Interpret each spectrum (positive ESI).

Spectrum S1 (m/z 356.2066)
'213.128','100' = C15H17O+ | '231.138','60' = C15H19O2+ | '195.117','32' = C15H15+ | '171.117','28' = C13H15+ | '185.133','26' = C14H17+ | '157.101','14' = C12H13+ | '321.170','11' = C18H25O5+ (loss of H2O + NH3) | '143.086','11' = C11H11+
'105.070','11' = C8H9+ | '145.101','10' = C11H13+ | '214.131','9' | '58.065','8' | '201.087','8' | '55.018','8' = C3H3O+
Result: Likely formula C18H26O6 ([M+NH4]+, ion C18H30NO6+). (p = 0.93). tR 3.1 min.

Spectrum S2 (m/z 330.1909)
'235.097','100' = C13H15O4+ (loss of C3H13NO2) | '217.086','93' = C13H13O3+ | '189.091','83' | '267.123','74' = C14H19O5+ (loss of C2H9NO) | '285.133','49' = C14H21O6+ (loss of C2H7N) | '249.112','46' = C14H17O4+ (loss of C2H11NO2) | '207.102','38' | '116.107','36'
'188.092','36' = C8H14NO4+ | '102.091','35' | '165.055','34' = C9H9O3+ | '86.096','33' | '225.076','31' | '109.101','30' = C8H13+
Result: Ion formula C16H28NO6+; adduct and structure open. (p = 0.96). tR 3.1 min.

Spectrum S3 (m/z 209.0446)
'209.045','100' = precursor | '99.008','24' = C4H3O3+ | '163.039','16' = C9H7O3+ (loss of CH2O2) | '111.044','10' = C6H7O2+ (loss of C4H2O3) | '151.039','10' = C8H7O3+ (loss of C2H2O2) | '191.070','8' | '181.050','6' = C9H9O4+ (loss of CO) | '167.070','6'
'135.044','5' = C8H7O2+ (loss of C2H2O3) | '120.081','5' | '191.034','5' = C10H7O4+ (loss of H2O) | '153.055','4' = C8H9O3+ (loss of C2O2) | '105.034','4' = C7H5O+ | '137.060','3' = C8H9O2+ (loss of C2O3)
Result: Level 4: C10H9O5+. tR 3.1 min.

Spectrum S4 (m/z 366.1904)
'366.191','100' = precursor | '348.180','68' = C19H26NO5+ (loss of H2O) | '330.170','18' = C19H24NO4+ (loss of 2 H2O) | '114.055','14' = C5H8NO2+ | '173.129','13' | '158.045','10' = C6H8NO4+ | '349.184','9' | '72.044','9' = C3H6NO+
'182.045','7' = C8H8NO4+ | '217.122','5' = C14H17O2+ | '86.096','4' = C5H12N+ | '142.050','4' = C6H8NO3+ | '349.071','3' | '349.126','3'
Result: Likely formula C19H27NO6 ([M+H]+, ion C19H28NO6+). (p = 0.86). tR 3.2 min.

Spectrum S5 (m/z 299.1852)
'133.101','100' = C10H13+ | '245.154','78' = C16H21O2+ (loss of 3 H2O) | '173.096','62' | '263.164','58' = C16H23O3+ (loss of 2 H2O) | '147.117','51' = C11H15+ | '267.113','48' | '175.112','41' | '193.122','37' = C12H17O2+
'281.175','34' = C16H25O4+ (loss of H2O) | '71.049','33' = C4H7O+ | '217.159','30' = C15H21O+ (loss of CH6O4) | '123.117','27' = C9H15+ | '127.112','25' = C8H15O+ | '259.058','23'
Result: Ion formula C16H27O5+; adduct and structure open. (p = 0.99). tR 3.2 min.

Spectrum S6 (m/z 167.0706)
'167.070','100' = precursor | '149.060','90' = C9H9O2+ (loss of H2O) | '107.086','23' | '124.076','16' | '125.060','15' = C7H9O2+ (loss of C2H2O) | '139.075','13' = C8H11O2+ (loss of CO) | '84.960','13' | '93.070','13' = C7H9+ (loss of C2H2O3)
'121.065','12' = C8H9O+ (loss of CH2O2) | '79.054','10' = C6H7+ (loss of C3H4O3) | '121.101','10' | '149.096','9' | '97.065','8' = C6H9O+ (loss of C3H2O2) | '138.091','7'
Result: Ion formula C9H11O3+; adduct and structure open. (p = 1.00). tR 3.3 min.

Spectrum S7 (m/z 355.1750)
'197.081','100' = C10H13O4+ | '141.055','96' = C7H9O3+ | '293.133','77' | '161.060','76' = C10H9O2+ | '205.086','64' = C12H13O3+ | '337.165','61' = C18H25O6+ (loss of H2O) | '223.096','59' = C12H15O4+ | '123.044','58' = C7H7O2+
'177.091','56' = C11H13O2+ | '179.070','47' = C10H11O3+ | '301.143','44' = C18H21O4+ (loss of 3 H2O) | '319.154','40' = C18H23O5+ (loss of 2 H2O) | '93.070','38' = C7H9+ | '169.050','38' = C8H9O4+
Result: Likely formula C18H26O7 ([M+H]+, ion C18H27O7+). (p = 0.95). tR 3.3 min.

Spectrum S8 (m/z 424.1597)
'86.096','100' = C5H12N+ | '320.113','13' = C16H18NO6+ | '292.118','10' = C15H18NO5+ | '338.123','8' = C16H20NO7+ (loss of C4H6O2) | '387.214','6' | '362.123','6' = C18H20NO7+ (loss of C2H6O2) | '247.167','5' | '69.070','5' = C5H9+
'405.232','4' | '233.008','4' | '316.118','4' | '265.178','3' | '344.112','3' | '87.100','3'
Result: Likely formula C20H25NO9 ([M+H]+, ion C20H26NO9+). (p = 0.94). tR 3.4 min.

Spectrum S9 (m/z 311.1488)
'161.060','100' = C10H9O2+ | '311.149','83' = precursor | '141.091','76' = C8H13O2+ | '257.117','74' = C16H17O3+ (loss of 3 H2O) | '293.138','56' = C16H21O5+ (loss of H2O) | '275.128','50' = C16H19O4+ (loss of 2 H2O) | '95.086','34' = C7H11+ | '229.122','30' = C15H17O2+ (loss of CH6O4)
'141.055','29' = C7H9O3+ | '122.055','27' | '99.044','23' = C5H7O2+ | '187.097','22' = C9H15O4+ | '123.044','22' = C7H7O2+ | '123.080','21' = C8H11O+
Result: Likely formula C16H22O6 ([M+H]+, ion C16H23O6+). (p = 0.93). tR 3.4 min.

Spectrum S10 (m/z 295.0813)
'231.065','100' = C13H11O4+ (loss of CH2O2 + H2O) | '295.081','95' = precursor | '203.070','78' = C12H11O3+ (loss of C2H4O4) | '277.071','68' = C14H13O6+ (loss of H2O) | '221.081','44' = C12H13O4+ (loss of C2H2O3) | '259.060','39' = C14H11O5+ (loss of 2 H2O) | '205.086','38' = C12H13O3+ (loss of C2H2O4) | '249.076','36' = C13H13O5+ (loss of CH2O2)
'230.983','24' | '212.972','22' | '233.081','20' = C13H13O4+ (loss of CH2O3) | '175.075','18' = C11H11O2+ | '123.117','16' | '226.951','16'
Result: Ion formula C14H15O7+; adduct and structure open. (p = 1.00). tR 3.4 min.

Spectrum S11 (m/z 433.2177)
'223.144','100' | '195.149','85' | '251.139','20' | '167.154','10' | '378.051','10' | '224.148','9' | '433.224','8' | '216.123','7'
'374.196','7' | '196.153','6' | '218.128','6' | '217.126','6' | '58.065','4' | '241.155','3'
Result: Not annotated. tR 3.4 min.

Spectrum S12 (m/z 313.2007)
'129.055','100' = C6H9O3+ | '165.127','79' = C11H17O+ | '147.117','58' = C11H15+ | '313.201','33' = precursor | '295.190','25' = C17H27O4+ (loss of H2O) | '183.138','19' = C11H19O2+ | '85.065','18' = C5H9O+ | '211.133','15' = C12H19O3+
'111.044','13' = C6H7O2+ | '105.070','12' = C8H9+ | '81.070','11' = C6H9+ | '193.122','11' = C12H17O2+ | '189.055','6' | '250.108','6'
Result: Tentative composition C17H29O5+. (p = 0.90). tR 3.5 min.

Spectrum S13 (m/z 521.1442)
'243.065','100' = C14H11O4+ | '261.076','50' = C14H13O5+ | '217.086','27' = C13H13O3+ | '245.081','15' = C14H13O4+ | '259.060','12' = C14H11O5+ | '215.070','11' = C13H11O3+ | '485.123','11' = C28H21O8+ (loss of 2 H2O) | '503.134','10' = C28H23O9+ (loss of H2O)
'244.070','8' | '231.065','7' = C13H11O4+ | '233.081','7' = C13H13O4+ | '187.076','5' = C12H11O2+ | '457.128','4' = C27H21O7+ (loss of CH2O2 + H2O) | '521.145','4' = precursor
Result: Tentative composition C28H25O10+. (p = 0.81). tR 3.5 min.

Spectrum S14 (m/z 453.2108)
'453.210','100' = precursor | '435.199','27' = C21H32NaO8+ (loss of H2O) | '417.189','10' | '195.099','6' = C9H16NaO3+ | '165.089','4' = C8H14NaO2+ | '436.202','4' | '257.080','3' | '333.076','2'
'388.175','2' | '389.184','2' | '379.137','2' = C17H24NaO8+ (loss of C4H10O) | '163.072','1' = C8H12NaO2+ | '386.079','1' | '418.191','1'
Result: Likely formula C21H34O9 ([M+Na]+, ion C21H34NaO9+). (p = 0.92). tR 3.5 min.

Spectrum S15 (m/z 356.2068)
'213.127','100' = C15H17O+ | '231.138','98' = C15H19O2+ | '185.133','28' = C14H17+ | '250.155','25' | '182.118','20' = C10H16NO2+ | '195.117','19' = C15H15+ | '303.159','19' = C18H23O4+ (loss of 2 H2O + NH3) | '143.085','16' = C11H11+
'165.055','14' = C9H9O3+ | '159.080','13' = C11H11O+ | '163.112','13' = C11H15O+ | '157.101','13' = C12H13+ | '171.080','13' = C12H11O+ | '216.123','12' = C10H18NO4+
Result: Likely formula C18H26O6 ([M+NH4]+, ion C18H30NO6+). (p = 0.98). tR 3.6 min.

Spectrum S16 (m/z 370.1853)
'271.133','100' = C17H19O3+ (loss of CH9NO4) | '281.117','92' = C18H17O3+ (loss of H11NO4) | '239.107','88' = C16H15O2+ | '299.127','82' = C18H19O4+ (loss of H9NO3) | '253.122','75' = C17H17O2+ | '157.101','53' = C12H13+ | '211.112','53' = C15H15O+ | '317.138','45' = C18H21O5+ (loss of 2 H2O + NH3)
'191.107','39' = C12H15O2+ | '173.096','38' = C12H13O+ | '335.149','36' = C18H23O6+ (loss of H2O + NH3) | '87.044','33' = C4H7O2+ | '203.107','27' = C13H15O2+ | '99.044','26' = C5H7O2+
Result: Likely formula C18H24O7 ([M+NH4]+, ion C18H28NO7+). (p = 0.98). tR 3.6 min.

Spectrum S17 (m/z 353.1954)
'147.117','100' = C11H15+ | '143.070','52' = C7H11O3+ | '125.060','36' = C7H9O2+ | '105.070','32' = C8H9+ | '165.127','29' = C11H17O+ | '161.096','20' = C11H13O+ | '179.106','18' = C11H15O2+ | '177.127','16' = C12H17O+
'193.122','15' = C12H17O2+ | '155.034','14' = C7H7O4+ | '319.154','13' = C18H23O5+ (loss of CH6O) | '119.086','13' = C9H11+ | '97.065','12' = C6H9O+ | '301.143','12' = C18H21O4+ (loss of CH8O2)
Result: Tentative composition C19H29O6+. (p = 0.82). tR 3.7 min.

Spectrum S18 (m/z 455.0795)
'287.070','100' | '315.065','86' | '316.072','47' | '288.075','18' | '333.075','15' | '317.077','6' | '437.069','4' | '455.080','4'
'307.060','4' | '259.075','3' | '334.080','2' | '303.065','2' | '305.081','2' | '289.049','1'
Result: No annotation. tR 3.7 min.

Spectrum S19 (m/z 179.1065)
'119.086','100' = C9H11+ (loss of C2H4O2) | '133.101','78' = C10H13+ (loss of CH2O2) | '161.096','51' = C11H13O+ (loss of H2O) | '105.070','45' = C8H9+ (loss of C3H6O2) | '179.106','39' = precursor | '120.044','35' | '161.060','33' | '99.044','24' = C5H7O2+ (loss of C6H8)
'133.065','19' = C9H9O+ (loss of C2H6O) | '95.049','15' = C6H7O+ (loss of C5H8O) | '91.054','13' = C7H7+ (loss of C4H8O2) | '119.049','13' = C8H7O+ (loss of C3H8O) | '138.055','9' | '138.091','7'
Result: Ion formula C11H15O2+; adduct and structure open. May be an in-source fragment. (p = 1.00) Possibly an in-source product of S17. tR 3.7 min.

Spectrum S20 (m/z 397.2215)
'361.201','100' = C21H29O5+ (loss of 2 H2O) | '343.190','96' = C21H27O4+ (loss of 3 H2O) | '325.180','45' = C21H25O3+ (loss of H8O4) | '379.211','45' = C21H31O6+ (loss of H2O) | '109.101','43' = C8H13+ | '147.117','35' = C11H15+ | '123.044','34' = C7H7O2+ | '145.101','33' = C11H13+
'119.086','32' = C9H11+ | '315.195','31' = C20H27O3+ (loss of CH6O4) | '69.070','29' = C5H9+ | '137.060','28' = C8H9O2+ | '107.085','28' = C8H11+ | '95.049','27' = C6H7O+
Result: Ion formula C21H33O7+; adduct and structure open. (p = 1.00). tR 3.7 min.

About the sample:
Source: Alternaria
MS platform: Q Exactive
Study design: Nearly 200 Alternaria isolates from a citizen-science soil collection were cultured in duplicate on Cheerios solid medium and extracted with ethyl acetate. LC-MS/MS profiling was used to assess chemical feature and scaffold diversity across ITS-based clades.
Time: 3 weeks
Material: fungal culture extract
Method: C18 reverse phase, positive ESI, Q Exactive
Extract: ethyl acetate
Project: Chemical and Genetic Fungal Diversity
